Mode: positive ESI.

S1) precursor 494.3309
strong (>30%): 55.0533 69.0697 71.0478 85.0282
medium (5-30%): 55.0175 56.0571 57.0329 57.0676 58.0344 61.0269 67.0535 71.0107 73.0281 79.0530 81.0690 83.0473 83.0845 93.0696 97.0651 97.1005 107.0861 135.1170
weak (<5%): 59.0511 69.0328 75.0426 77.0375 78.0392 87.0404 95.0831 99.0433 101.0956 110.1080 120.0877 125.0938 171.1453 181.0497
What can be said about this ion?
Ion C24H48NO9+, likely [M+NH4]+ of C24H44O9; structure open. (p = 0.98). It comes off at 2.3 min.
Annotated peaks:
  135.1170 C10H15+
  107.0861 C8H11+
  97.1005 C7H13+
  97.0651 C6H9O+
  93.0696 C7H9+
  85.0282 C4H5O2+
  83.0845 C6H11+
  83.0473 C5H7O+
  81.0690 C6H9+
  79.0530 C6H7+
  73.0281 C3H5O2+
  71.0478 C4H7O+
  69.0697 C5H9+
  69.0328 C4H5O+
  67.0535 C5H7+
  61.0269 C2H5O2+
  57.0329 C3H5O+
  55.0533 C4H7+
  55.0175 C3H3O+

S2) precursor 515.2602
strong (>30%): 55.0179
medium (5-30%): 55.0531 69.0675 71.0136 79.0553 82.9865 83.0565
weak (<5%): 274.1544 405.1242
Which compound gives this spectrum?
Ion C24H44KO9+, likely [M+K]+ of C24H44O9; structure open. This ion alone may not settle the call. (p = 0.91). It comes off at 2.3 min.
Annotated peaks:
  79.0553 C6H7+
  71.0136 C3H3O2+
  55.0531 C4H7+
  55.0179 C3H3O+

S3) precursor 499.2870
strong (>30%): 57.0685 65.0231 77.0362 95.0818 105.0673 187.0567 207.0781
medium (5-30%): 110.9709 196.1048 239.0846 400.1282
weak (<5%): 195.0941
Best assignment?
Ion C24H44NaO9+, likely [M+Na]+ of C24H44O9; structure open. This ion alone may not settle the call. (p = 0.91). It comes off at 2.3 min.
Annotated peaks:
  187.0567 C6H12NaO5+
  65.0231 CH5O3+
  57.0685 C4H9+

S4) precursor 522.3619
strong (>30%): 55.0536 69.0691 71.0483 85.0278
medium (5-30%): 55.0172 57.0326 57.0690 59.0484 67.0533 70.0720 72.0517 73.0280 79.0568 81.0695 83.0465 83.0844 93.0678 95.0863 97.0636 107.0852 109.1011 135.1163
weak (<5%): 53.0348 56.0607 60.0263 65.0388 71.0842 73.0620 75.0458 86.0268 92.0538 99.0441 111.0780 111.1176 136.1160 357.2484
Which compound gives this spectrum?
Ion C26H52NO9+, likely [M+NH4]+ of C26H48O9; structure open. (p = 0.99). It comes off at 2.5 min.
Possible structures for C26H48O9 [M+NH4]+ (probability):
  Rha-C10-C10, CCCCCCCC(CC(=O)O)OC(=O)CC(CCCCCCC)OC1OC(C)C(O)C(O)C1O, p=30%
  other, p=70%
Annotated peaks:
  135.1163 C10H15+
  109.1011 C8H13+
  107.0852 C8H11+
  99.0441 C5H7O2+
  97.0636 C6H9O+
  95.0863 C7H11+
  85.0278 C4H5O2+
  83.0844 C6H11+
  81.0695 C6H9+
  73.0280 C3H5O2+
  71.0483 C4H7O+
  69.0691 C5H9+
  67.0533 C5H7+
  59.0484 C3H7O+
  57.0690 C4H9+
  57.0326 C3H5O+
  55.0536 C4H7+
  55.0172 C3H3O+

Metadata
Sample origin: Antarctic bacteria
Instrument: Agilent QTOF
Study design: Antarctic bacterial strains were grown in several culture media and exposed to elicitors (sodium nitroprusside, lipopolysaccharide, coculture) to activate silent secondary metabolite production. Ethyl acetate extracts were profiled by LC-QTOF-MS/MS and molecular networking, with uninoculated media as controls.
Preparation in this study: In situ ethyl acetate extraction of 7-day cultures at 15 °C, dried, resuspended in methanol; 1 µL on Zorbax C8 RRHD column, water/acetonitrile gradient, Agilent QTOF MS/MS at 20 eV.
Medium: IMA
Project: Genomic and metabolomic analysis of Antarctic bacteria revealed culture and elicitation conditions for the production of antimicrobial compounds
Tags: Metabolome, Antarctic, Bacteria
